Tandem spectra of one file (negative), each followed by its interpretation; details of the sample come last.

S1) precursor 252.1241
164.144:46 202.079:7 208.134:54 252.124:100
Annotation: Ion C13H18NO4-, likely [M-H]- of C13H19NO4; structure open. Estimated probability 0.91.
Annotated peaks: 252.124 C13H18NO4- precursor | 208.134 C12H18NO2- | 164.144 C11H18N-

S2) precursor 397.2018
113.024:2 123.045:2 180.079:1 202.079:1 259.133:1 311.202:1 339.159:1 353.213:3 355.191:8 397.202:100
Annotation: Ion formula C24H29O5-; adduct and structure open. Estimated probability 1.00.
Annotated peaks: 397.202 C24H29O5- precursor | 355.191 C22H27O4- | 353.213 C23H29O3- | 339.159 C21H23O4- | 311.202 C21H27O2- | 259.133 C16H19O3- | 123.045 C7H7O2- | 113.024 C5H5O3-

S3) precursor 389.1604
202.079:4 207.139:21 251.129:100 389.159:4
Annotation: Ion formula C21H25O7-; adduct and structure open. Estimated probability 0.97.
Annotated peaks: 389.159 C21H25O7- precursor | 251.129 C14H19O4- | 207.139 C13H19O2-
